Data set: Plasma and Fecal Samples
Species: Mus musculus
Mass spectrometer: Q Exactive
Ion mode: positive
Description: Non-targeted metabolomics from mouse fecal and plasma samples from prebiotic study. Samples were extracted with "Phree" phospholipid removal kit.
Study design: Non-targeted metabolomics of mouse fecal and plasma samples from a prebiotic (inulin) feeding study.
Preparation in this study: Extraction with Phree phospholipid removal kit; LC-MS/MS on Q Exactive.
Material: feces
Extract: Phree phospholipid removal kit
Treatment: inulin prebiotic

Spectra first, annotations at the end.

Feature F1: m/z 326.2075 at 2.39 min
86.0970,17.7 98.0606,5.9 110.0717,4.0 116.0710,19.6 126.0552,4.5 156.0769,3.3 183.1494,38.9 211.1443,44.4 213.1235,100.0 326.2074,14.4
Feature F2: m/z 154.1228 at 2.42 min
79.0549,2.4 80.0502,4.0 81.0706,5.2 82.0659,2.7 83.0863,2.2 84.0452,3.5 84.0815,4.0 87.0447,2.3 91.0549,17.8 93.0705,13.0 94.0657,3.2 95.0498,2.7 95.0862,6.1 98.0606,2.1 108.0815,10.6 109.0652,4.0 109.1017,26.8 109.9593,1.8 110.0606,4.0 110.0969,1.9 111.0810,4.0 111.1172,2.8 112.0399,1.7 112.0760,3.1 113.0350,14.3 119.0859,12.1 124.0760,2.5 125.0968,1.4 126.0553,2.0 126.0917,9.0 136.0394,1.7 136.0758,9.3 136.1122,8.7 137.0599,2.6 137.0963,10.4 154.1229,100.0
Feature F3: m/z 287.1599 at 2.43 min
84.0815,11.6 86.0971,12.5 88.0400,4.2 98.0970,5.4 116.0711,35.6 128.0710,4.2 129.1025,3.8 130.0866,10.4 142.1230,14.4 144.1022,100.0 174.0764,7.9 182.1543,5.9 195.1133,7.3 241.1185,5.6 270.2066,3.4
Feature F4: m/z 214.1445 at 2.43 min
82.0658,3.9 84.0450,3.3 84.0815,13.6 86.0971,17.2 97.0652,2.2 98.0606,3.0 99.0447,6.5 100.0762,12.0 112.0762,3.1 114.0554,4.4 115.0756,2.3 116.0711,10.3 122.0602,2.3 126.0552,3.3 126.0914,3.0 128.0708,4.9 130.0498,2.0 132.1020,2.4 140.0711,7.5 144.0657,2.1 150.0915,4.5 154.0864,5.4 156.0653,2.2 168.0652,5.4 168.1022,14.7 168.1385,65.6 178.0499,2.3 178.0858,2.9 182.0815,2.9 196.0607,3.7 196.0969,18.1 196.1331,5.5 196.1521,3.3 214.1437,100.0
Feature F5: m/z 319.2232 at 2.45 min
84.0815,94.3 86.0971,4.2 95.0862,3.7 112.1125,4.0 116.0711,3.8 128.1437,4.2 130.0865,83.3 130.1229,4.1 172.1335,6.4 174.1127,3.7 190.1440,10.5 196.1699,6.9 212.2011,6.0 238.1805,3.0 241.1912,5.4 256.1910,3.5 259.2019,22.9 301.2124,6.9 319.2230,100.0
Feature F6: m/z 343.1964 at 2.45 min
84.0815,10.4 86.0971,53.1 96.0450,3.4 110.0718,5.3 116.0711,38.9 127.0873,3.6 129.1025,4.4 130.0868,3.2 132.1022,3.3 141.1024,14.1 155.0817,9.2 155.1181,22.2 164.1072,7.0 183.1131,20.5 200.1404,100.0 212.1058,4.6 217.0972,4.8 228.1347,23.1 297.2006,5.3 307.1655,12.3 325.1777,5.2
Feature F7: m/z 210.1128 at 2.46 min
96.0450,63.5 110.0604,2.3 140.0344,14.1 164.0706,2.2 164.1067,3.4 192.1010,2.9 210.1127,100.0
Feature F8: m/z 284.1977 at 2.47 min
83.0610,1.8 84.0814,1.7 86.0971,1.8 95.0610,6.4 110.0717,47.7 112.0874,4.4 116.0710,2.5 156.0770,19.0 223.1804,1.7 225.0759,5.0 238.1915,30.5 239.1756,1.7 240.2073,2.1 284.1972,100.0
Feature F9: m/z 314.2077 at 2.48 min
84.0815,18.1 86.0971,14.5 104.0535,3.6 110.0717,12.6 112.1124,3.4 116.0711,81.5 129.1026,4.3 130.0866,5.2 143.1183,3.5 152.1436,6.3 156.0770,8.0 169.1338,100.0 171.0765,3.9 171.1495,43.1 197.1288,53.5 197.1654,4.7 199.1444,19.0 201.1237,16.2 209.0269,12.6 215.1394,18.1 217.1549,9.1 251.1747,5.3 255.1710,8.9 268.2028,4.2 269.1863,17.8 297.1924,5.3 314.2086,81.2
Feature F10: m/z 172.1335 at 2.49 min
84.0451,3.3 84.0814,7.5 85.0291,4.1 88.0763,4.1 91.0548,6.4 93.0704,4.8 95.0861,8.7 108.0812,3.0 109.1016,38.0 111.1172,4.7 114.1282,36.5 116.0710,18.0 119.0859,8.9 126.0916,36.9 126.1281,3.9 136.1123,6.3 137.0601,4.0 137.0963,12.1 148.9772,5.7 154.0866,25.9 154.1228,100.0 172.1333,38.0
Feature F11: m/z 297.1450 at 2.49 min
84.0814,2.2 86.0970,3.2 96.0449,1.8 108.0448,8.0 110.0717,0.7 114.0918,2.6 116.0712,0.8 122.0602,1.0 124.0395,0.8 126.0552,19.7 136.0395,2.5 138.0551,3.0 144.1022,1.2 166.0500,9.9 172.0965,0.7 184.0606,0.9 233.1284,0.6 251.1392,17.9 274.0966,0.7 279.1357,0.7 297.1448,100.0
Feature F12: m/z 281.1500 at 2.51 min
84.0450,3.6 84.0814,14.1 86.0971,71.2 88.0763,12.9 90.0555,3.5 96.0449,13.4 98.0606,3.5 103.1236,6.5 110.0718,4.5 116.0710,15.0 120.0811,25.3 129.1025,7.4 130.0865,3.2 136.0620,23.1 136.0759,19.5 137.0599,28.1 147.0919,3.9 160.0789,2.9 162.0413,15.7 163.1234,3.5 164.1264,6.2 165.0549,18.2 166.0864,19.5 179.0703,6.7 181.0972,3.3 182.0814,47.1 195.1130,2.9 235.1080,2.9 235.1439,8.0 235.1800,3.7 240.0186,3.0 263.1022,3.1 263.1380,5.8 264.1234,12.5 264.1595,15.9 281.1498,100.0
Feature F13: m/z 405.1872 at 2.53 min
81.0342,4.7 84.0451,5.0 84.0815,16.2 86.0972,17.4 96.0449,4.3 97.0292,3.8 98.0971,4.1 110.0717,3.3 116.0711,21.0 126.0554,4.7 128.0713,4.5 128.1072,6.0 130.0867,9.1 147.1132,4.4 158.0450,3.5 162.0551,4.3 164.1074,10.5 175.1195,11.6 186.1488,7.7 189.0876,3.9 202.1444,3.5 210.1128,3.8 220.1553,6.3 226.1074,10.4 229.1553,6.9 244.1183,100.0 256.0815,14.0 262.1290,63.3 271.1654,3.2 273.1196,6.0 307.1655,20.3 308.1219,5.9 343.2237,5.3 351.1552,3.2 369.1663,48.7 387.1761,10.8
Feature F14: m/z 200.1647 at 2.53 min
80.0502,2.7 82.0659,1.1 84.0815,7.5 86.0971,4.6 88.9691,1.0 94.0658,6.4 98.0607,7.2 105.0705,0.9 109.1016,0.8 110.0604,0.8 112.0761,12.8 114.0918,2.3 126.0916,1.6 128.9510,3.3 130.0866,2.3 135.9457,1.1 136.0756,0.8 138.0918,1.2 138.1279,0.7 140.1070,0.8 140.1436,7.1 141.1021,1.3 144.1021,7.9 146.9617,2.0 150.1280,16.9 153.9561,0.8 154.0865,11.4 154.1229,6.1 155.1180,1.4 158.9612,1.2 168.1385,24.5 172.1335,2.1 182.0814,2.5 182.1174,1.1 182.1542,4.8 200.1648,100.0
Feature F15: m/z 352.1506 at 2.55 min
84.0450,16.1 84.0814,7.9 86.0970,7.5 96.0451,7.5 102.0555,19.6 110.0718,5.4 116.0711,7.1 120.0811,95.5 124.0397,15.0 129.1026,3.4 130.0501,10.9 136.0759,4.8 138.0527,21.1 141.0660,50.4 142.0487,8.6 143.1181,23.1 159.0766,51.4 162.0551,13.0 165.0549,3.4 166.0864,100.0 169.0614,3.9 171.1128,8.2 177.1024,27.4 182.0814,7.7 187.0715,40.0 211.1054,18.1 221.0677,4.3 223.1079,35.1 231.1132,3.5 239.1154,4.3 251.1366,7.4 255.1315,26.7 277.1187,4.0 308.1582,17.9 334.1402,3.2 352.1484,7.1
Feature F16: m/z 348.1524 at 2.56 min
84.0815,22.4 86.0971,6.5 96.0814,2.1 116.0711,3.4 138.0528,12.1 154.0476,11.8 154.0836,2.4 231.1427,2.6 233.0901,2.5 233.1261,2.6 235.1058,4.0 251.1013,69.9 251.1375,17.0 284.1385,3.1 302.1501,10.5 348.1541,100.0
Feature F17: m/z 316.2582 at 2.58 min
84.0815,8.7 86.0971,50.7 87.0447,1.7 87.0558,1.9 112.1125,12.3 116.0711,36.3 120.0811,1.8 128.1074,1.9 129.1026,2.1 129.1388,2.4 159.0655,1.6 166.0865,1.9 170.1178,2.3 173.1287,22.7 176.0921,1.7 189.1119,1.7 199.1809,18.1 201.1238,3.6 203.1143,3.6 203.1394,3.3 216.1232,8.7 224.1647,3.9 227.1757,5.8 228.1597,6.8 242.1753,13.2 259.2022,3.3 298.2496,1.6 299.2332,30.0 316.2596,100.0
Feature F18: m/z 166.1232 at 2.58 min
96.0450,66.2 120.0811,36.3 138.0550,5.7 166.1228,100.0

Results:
F1 (326.2075): C16H28N3O4+; most likely C16H27N3O4 as [M+H]+. No structure assigned. Class: Polypeptides.
Peaks:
86.0970 C5H12N+
98.0606 C5H8NO+
116.0710 C5H10NO2+
126.0552 C6H8NO2+
183.1494 C10H19N2O+ loss of C6H9NO3
211.1443 C11H19N2O2+ loss of C5H9NO2
213.1235 C10H17N2O3+ loss of C6H11NO
326.2074 C16H28N3O4+ (precursor)
Structure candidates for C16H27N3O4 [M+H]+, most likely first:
0.47 Ile-Pro-Pro, CCC(C)C(N)C(=O)N1CCCC1C(=O)N1CCCC1C(=O)O
0.32 Leu-Pro-Pro, CC(C)CC(N)C(=O)N1CCCC1C(=O)N1CCCC1C(=O)O
0.21 other
F2 (154.1228): Ion formula C9H16NO+; adduct and structure open.
Peaks:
79.0549 C6H7+ loss of C3H9NO
80.0502 C5H6N+ loss of C4H10O
81.0706 C6H9+ loss of C3H7NO
82.0659 C5H8N+ loss of C4H8O
83.0863 C6H11+ loss of C3H5NO
84.0452 C4H6NO+ loss of C5H10
84.0815 C5H10N+ loss of C4H6O
91.0549 C7H7+ loss of C2H9NO
93.0705 C7H9+ loss of C2H7NO
94.0657 C6H8N+ loss of C3H8O
95.0498 C6H7O+ loss of C3H9N
95.0862 C7H11+ loss of C2H5NO
98.0606 C5H8NO+ loss of C4H8
108.0815 C7H10N+ loss of C2H6O
109.0652 C7H9O+ loss of C2H7N
109.1017 C8H13+ loss of CH3NO
110.0606 C6H8NO+ loss of C3H8
110.0969 C7H12N+ loss of C2H4O
111.0810 C7H11O+ loss of C2H5N
111.1172 C8H15+ loss of HNCO
112.0760 C6H10NO+ loss of C3H6
119.0859 C9H11+ loss of H2O + NH3
124.0760 C7H10NO+ loss of C2H6
125.0968 C8H13O+ loss of CH3N
126.0917 C7H12NO+ loss of C2H4
136.1122 C9H14N+ loss of H2O
137.0963 C9H13O+ loss of NH3
154.1229 C9H16NO+ (precursor)
Structure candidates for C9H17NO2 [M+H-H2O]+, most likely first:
0.18 gabapentin, NCC1(CC(=O)O)CCCCC1
0.03 2-aminonon-5-enoic acid, CCCC=CCCC(N)C(=O)O
0.79 other
F3 (287.1599): C13H23N2O5+; most likely C13H22N2O5 as [M+H]+. No structure assigned. Class: Carboxylic acids and derivatives.
Peaks:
84.0815 C5H10N+
86.0971 C5H12N+
88.0400 C3H6NO2+ loss of C10H17NO3
98.0970 C6H12N+ loss of C7H11NO5
116.0711 C5H10NO2+ loss of C8H13NO3
128.0710 C6H10NO2+ loss of C7H13NO3
130.0866 C6H12NO2+ loss of C7H11NO3
142.1230 C8H16NO+ loss of C5H7NO4
144.1022 C7H14NO2+ loss of C6H9NO3
174.0764 C7H12NO4+ loss of C6H11NO
182.1543 C11H20NO+ loss of C2H3NO4
195.1133 C10H15N2O2+ loss of C3H8O3
241.1185 C11H17N2O4+ loss of C2H6O
F4 (214.1445): C11H20NO3+; most likely C11H19NO3 as [M+H]+. No structure assigned.
Peaks:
82.0658 C5H8N+ loss of C6H12O3
84.0450 C4H6NO+ loss of C7H14O2
84.0815 C5H10N+ loss of C6H10O3
86.0971 C5H12N+ loss of C6H8O3
98.0606 C5H8NO+ loss of C6H12O2
99.0447 C5H7O2+ loss of C6H13NO
100.0762 C5H10NO+ loss of C6H10O2
112.0762 C6H10NO+ loss of C5H10O2
114.0554 C5H8NO2+ loss of C6H12O
116.0711 C5H10NO2+ loss of C6H10O
126.0552 C6H8NO2+ loss of C5H12O
126.0914 C7H12NO+ loss of C4H8O2
128.0708 C6H10NO2+ loss of C5H10O
140.0711 C7H10NO2+ loss of C4H10O
150.0915 C9H12NO+ loss of C2H8O2
154.0864 C8H12NO2+ loss of C3H8O
168.1022 C9H14NO2+ loss of C2H6O
168.1385 C10H18NO+ loss of CH2O2
196.1331 C11H18NO2+ loss of H2O
214.1437 C11H20NO3+ (precursor)
F5 (319.2232): C15H31N2O5+; most likely C15H30N2O5 as [M+H]+. No structure assigned. Class: Carboxylic acids and derivatives.
Peaks:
84.0815 C5H10N+
86.0971 C5H12N+
112.1125 C7H14N+
116.0711 C5H10NO2+
128.1437 C8H18N+ loss of C7H13NO5
130.0865 C6H12NO2+ loss of C9H19NO3
130.1229 C7H16NO+ loss of C8H15NO4
172.1335 C9H18NO2+ loss of C6H13NO3
190.1440 C9H20NO3+ loss of C6H11NO2
196.1699 C12H22NO+ loss of C3H9NO4
212.2011 C13H26NO+ loss of C2H5NO4
241.1912 C13H25N2O2+ loss of C2H6O3
259.2019 C13H27N2O3+ loss of C2H4O2
301.2124 C15H29N2O4+ loss of H2O
319.2230 C15H31N2O5+ (precursor)
F6 (343.1964): C15H27N4O5+; most likely C15H26N4O5 as [M+H]+. No structure assigned.
Peaks:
84.0815 C5H10N+
86.0971 C5H12N+
110.0718 C5H8N3+
116.0711 C5H10NO2+
129.1025 C6H13N2O+
141.1024 C7H13N2O+
155.0817 C7H11N2O2+ loss of C8H16N2O3
155.1181 C8H15N2O+ loss of C7H12N2O4
164.1072 C10H14NO+ loss of C5H13N3O4
183.1131 C9H15N2O2+ loss of C6H12N2O3
200.1404 C9H18N3O2+ loss of C6H9NO3
217.0972 C12H13N2O2+ loss of C3H14N2O3
228.1347 C10H18N3O3+ loss of C5H9NO2
F7 (210.1128): Ion formula C11H16NO3+; adduct and structure open.
Peaks:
96.0450 C5H6NO+ loss of C6H10O2
140.0344 C6H6NO3+ loss of C5H10
164.1067 C10H14NO+ loss of CH2O2
210.1127 C11H16NO3+ (precursor)
Structure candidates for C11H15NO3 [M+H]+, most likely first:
0.15 CCC(C)C(C(=O)O)n1ccccc1=O (in silico)
0.05 2-(2-formylpyrrol-1-yl)-3-methylpentanoic acid, CCC(C)C(C(=O)O)n1cccc1C=O
0.80 other
F8 (284.1977): Level 3: related to the [M+H]+ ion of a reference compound, CCCCCC(CC)NC(Cc1cnc[nH]1)C(=O)O, with +O (+15.9949 Da). (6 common, 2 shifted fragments) So [M+H]+ of C14H25N3O3. Likely change: an extra oxygen (hydroxylated or oxidized form). The link is tentative.
Peaks:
83.0610 C4H7N2+
95.0610 C5H7N2+ loss of C9H19NO3
110.0717 C5H8N3+ loss of C9H18O3
112.0874 C5H10N3+ loss of C9H16O3
156.0770 C6H10N3O2+ loss of C8H16O
238.1915 C13H24N3O+ loss of CH2O2
240.2073 C13H26N3O+ loss of CO2
284.1972 C14H26N3O3+ (precursor)
F9 (314.2077): C15H28N3O4+; most likely C15H27N3O4 as [M+H]+. No structure assigned.
Peaks:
84.0815 C5H10N+
86.0971 C5H12N+
110.0717 C5H8N3+
116.0711 C5H10NO2+ loss of C10H18N2O2
129.1026 C6H13N2O+ loss of C9H15NO3
130.0866 C6H12NO2+ loss of C9H16N2O2
152.1436 C10H18N+ loss of C5H10N2O4
156.0770 C6H10N3O2+ loss of C9H18O2
169.1338 C9H17N2O+ loss of C6H11NO3
171.1495 C9H19N2O+ loss of C6H9NO3
197.1288 C10H17N2O2+ loss of C5H11NO2
197.1654 C11H21N2O+ loss of C4H7NO3
199.1444 C10H19N2O2+ loss of C5H9NO2
201.1237 C9H17N2O3+ loss of C6H11NO
215.1394 C10H19N2O3+ loss of C5H9NO
217.1549 C10H21N2O3+ loss of C5H7NO
255.1710 C13H23N2O3+ loss of C2H5NO
268.2028 C14H26N3O2+ loss of CH2O2
269.1863 C14H25N2O3+ loss of CH3NO
314.2086 C15H28N3O4+ (precursor)
Structure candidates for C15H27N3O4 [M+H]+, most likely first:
0.44 Pro-Val-Val, CC(C)C(NC(=O)C(NC(=O)C1CCCN1)C(C)C)C(=O)O
0.03 Val-Val-Pro, CC(C)C(N)C(=O)NC(C(=O)N1CCCC1C(=O)O)C(C)C
0.53 other
F10 (172.1335): Ion formula C9H18NO2+; adduct and structure open.
Peaks:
84.0814 C5H10N+ loss of C4H8O2
85.0291 C4H5O2+ loss of C5H13N
88.0763 C4H10NO+ loss of C5H8O
91.0548 C7H7+ loss of C2H11NO2
93.0704 C7H9+ loss of C2H9NO2
95.0861 C7H11+ loss of C2H7NO2
109.1016 C8H13+ loss of CH5NO2
111.1172 C8H15+ loss of CH3NO2
114.1282 C7H16N+ loss of C2H2O2
116.0710 C5H10NO2+ loss of C4H8
119.0859 C9H11+ loss of 2 H2O + NH3
126.0916 C7H12NO+ loss of C2H6O
136.1123 C9H14N+ loss of 2 H2O
137.0963 C9H13O+ loss of H2O + NH3
154.1228 C9H16NO+ loss of H2O
172.1333 C9H18NO2+ (precursor)
F11 (297.1450): C14H21N2O5+; most likely C14H20N2O5 as [M+H]+. No structure assigned. Class: Carboxylic acids and derivatives. (p = 0.95).
Peaks:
84.0814 C5H10N+
86.0970 C5H12N+
96.0449 C5H6NO+
108.0448 C6H6NO+ loss of C8H15NO4
114.0918 C6H12NO+ loss of C8H9NO4
122.0602 C7H8NO+ loss of C7H13NO4
124.0395 C6H6NO2+ loss of C8H15NO3
126.0552 C6H8NO2+ loss of C8H13NO3
136.0395 C7H6NO2+ loss of C7H15NO3
138.0551 C7H8NO2+ loss of C7H13NO3
144.1022 C7H14NO2+ loss of C7H7NO3
166.0500 C8H8NO3+ loss of C6H13NO2
184.0606 C8H10NO4+ loss of C6H11NO
251.1392 C13H19N2O3+ loss of CH2O2
297.1448 C14H21N2O5+ (precursor)
F12 (281.1500): C14H21N2O4+; most likely C14H20N2O4 as [M+H]+. No structure assigned. Class: Carboxylic acids and derivatives. (p = 0.93).
Peaks:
84.0450 C4H6NO+ loss of C10H15NO3
84.0814 C5H10N+ loss of C9H11NO4
86.0971 C5H12N+ loss of C9H9NO4
88.0763 C4H10NO+ loss of C10H11NO3
90.0555 C3H8NO2+ loss of C11H13NO2
96.0449 C5H6NO+ loss of C9H15NO3
98.0606 C5H8NO+ loss of C9H13NO3
103.1236 C5H15N2+ loss of C9H6O4
116.0710 C5H10NO2+ loss of C9H11NO2
120.0811 C8H10N+ loss of C6H11NO4
129.1025 C6H13N2O+ loss of C8H8O3
130.0865 C6H12NO2+ loss of C8H9NO2
136.0759 C8H10NO+ loss of C6H11NO3
137.0599 C8H9O2+ loss of C6H12N2O2
147.0919 C9H11N2+ loss of C5H10O4
163.1234 C10H15N2+ loss of C4H6O4
165.0549 C9H9O3+ loss of C5H12N2O
166.0864 C9H12NO2+ loss of C5H9NO2
179.0703 C10H11O3+ loss of C4H10N2O
181.0972 C9H13N2O2+ loss of C5H8O2
182.0814 C9H12NO3+ loss of C5H9NO
195.1130 C10H15N2O2+ loss of C4H6O2
235.1080 C12H15N2O3+ loss of C2H6O
235.1439 C13H19N2O2+ loss of CH2O2
264.1234 C14H18NO4+ loss of NH3
281.1498 C14H21N2O4+ (precursor)
Structure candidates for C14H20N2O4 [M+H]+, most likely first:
0.11 2-(5-aminopentanoylamino)-3-(4-hydroxyphenyl)propanoic acid, NCCCCC(=O)NC(Cc1ccc(O)cc1)C(=O)O
0.05 Val-Tyr, CC(C)C(N)C(=O)NC(Cc1ccc(O)cc1)C(=O)O
0.84 other
F13 (405.1872): C17H29N2O9+; most likely C17H28N2O9 as [M+H]+. No structure assigned. (p = 0.92).
Peaks:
81.0342 C5H5O+
84.0451 C4H6NO+
84.0815 C5H10N+
86.0972 C5H12N+
96.0449 C5H6NO+
98.0971 C6H12N+
116.0711 C5H10NO2+
126.0554 C6H8NO2+
128.0713 C6H10NO2+
128.1072 C7H14NO+
130.0867 C6H12NO2+
147.1132 C6H15N2O2+
162.0551 C9H8NO2+
164.1074 C10H14NO+
186.1488 C10H20NO2+
220.1553 C10H22NO4+ loss of C7H7NO5
226.1074 C11H16NO4+ loss of C6H13NO5
229.1553 C11H21N2O3+ loss of C6H8O6
244.1183 C11H18NO5+ loss of C6H11NO4
256.0815 C11H14NO6+ loss of C6H15NO3
262.1290 C11H20NO6+ loss of C6H9NO3
273.1196 C9H21O9+ loss of C8H8N2
307.1655 C16H23N2O4+ loss of CH6O5
369.1663 C17H25N2O7+ loss of 2 H2O
387.1761 C17H27N2O8+ loss of H2O
F14 (200.1647): Ion formula C11H22NO2+; adduct and structure open. (p = 0.99).
Peaks:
80.0502 C5H6N+ loss of C6H16O2
82.0659 C5H8N+ loss of C6H14O2
84.0815 C5H10N+ loss of C6H12O2
86.0971 C5H12N+ loss of C6H10O2
94.0658 C6H8N+ loss of C5H14O2
98.0607 C5H8NO+ loss of C6H14O
112.0761 C6H10NO+ loss of C5H12O
114.0918 C6H12NO+ loss of C5H10O
126.0916 C7H12NO+ loss of C4H10O
130.0866 C6H12NO2+ loss of C5H10
138.0918 C8H12NO+ loss of C3H10O
140.1436 C9H18N+ loss of C2H4O2
144.1021 C7H14NO2+ loss of C4H8
150.1280 C10H16N+ loss of CH6O2
154.1229 C9H16NO+ loss of C2H6O
168.1385 C10H18NO+ loss of CH4O
172.1335 C9H18NO2+ loss of C2H4
182.1542 C11H20NO+ loss of H2O
200.1648 C11H22NO2+ (precursor)
F15 (352.1506): C16H22N3O6+; most likely C16H21N3O6 as [M+H]+. No structure assigned.
Peaks:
84.0450 C4H6NO+
84.0814 C5H10N+
86.0970 C5H12N+
96.0451 C5H6NO+
102.0555 C4H8NO2+
110.0718 C5H8N3+
116.0711 C5H10NO2+
120.0811 C8H10N+
124.0397 C6H6NO2+
130.0501 C5H8NO3+
136.0759 C8H10NO+
141.0660 C6H9N2O2+
143.1181 C7H15N2O+
159.0766 C6H11N2O3+ loss of C10H11NO3
162.0551 C9H8NO2+ loss of C7H14N2O4
166.0864 C9H12NO2+ loss of C7H10N2O4
171.1128 C8H15N2O2+ loss of C8H7NO4
177.1024 C10H13N2O+ loss of C6H9NO5
182.0814 C9H12NO3+ loss of C7H10N2O3
187.0715 C7H11N2O4+ loss of C9H11NO2
223.1079 C11H15N2O3+ loss of C5H7NO3
352.1484 C16H22N3O6+ (precursor)
Structure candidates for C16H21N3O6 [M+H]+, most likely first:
0.10 Gly-Glu-Phe, NCC(=O)NC(CCC(=O)O)C(=O)NC(Cc1ccccc1)C(=O)O
0.07 Glu-Gly-Phe, NC(CCC(=O)O)C(=O)NCC(=O)NC(Cc1ccccc1)C(=O)O
0.83 other
F16 (348.1524): C15H23N3NaO5+; most likely C15H23N3O5 as [M+Na]+. No structure assigned.
Peaks:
84.0815 C5H10N+
86.0971 C5H12N+
116.0711 C5H10NO2+
138.0528 C5H9NNaO2+
154.0476 C5H9NNaO3+ loss of C10H14N2O2
235.1058 C10H16N2NaO3+ loss of C5H7NO2
251.1013 C10H16N2NaO4+ loss of C5H7NO
251.1375 C11H20N2NaO3+ loss of C4H3NO2
284.1385 C14H19N3NaO2+ loss of CH2O2 + H2O
348.1541 C15H23N3NaO5+ (precursor)
Structure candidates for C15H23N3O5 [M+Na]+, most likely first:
0.20 O=C(O)C1CCCN1C(=O)C1CCCN1C(=O)C1CC(O)CN1
0.09 CC(=O)NC(C)C(=O)N1CCCC1C(=O)N1CCCC1C(=O)O (in silico)
0.71 other
F17 (316.2582): C16H34N3O3+; most likely C16H33N3O3 as [M+H]+. No structure assigned.
Peaks:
84.0815 C5H10N+
86.0971 C5H12N+
112.1125 C7H14N+
116.0711 C5H10NO2+
129.1026 C6H13N2O+ loss of C10H21NO2
129.1388 C7H17N2+ loss of C9H17NO3
170.1178 C9H16NO2+ loss of C7H18N2O
173.1287 C8H17N2O2+ loss of C8H17NO
199.1809 C11H23N2O+ loss of C5H11NO2
201.1238 C9H17N2O3+ loss of C7H17N
203.1394 C9H19N2O3+ loss of C7H15N
224.1647 C13H22NO2+ loss of C3H12N2O
227.1757 C12H23N2O2+ loss of C4H11NO
228.1597 C12H22NO3+ loss of C4H12N2
242.1753 C13H24NO3+ loss of C3H10N2
259.2022 C13H27N2O3+ loss of C3H7N
299.2332 C16H31N2O3+ loss of NH3
316.2596 C16H34N3O3+ (precursor)
Structure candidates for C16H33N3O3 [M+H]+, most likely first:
0.12 NCCCNCCCCNC(=O)CCCCCCCC(=O)O (in silico)
0.04 NCCCCNCCCNC(=O)CCCCCCCC(=O)O (in silico)
0.84 other
F18 (166.1232): Ion formula C10H16NO+; adduct and structure open.
Peaks:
96.0450 C5H6NO+ loss of C5H10
120.0811 C8H10N+ loss of C2H6O
166.1228 C10H16NO+ (precursor)
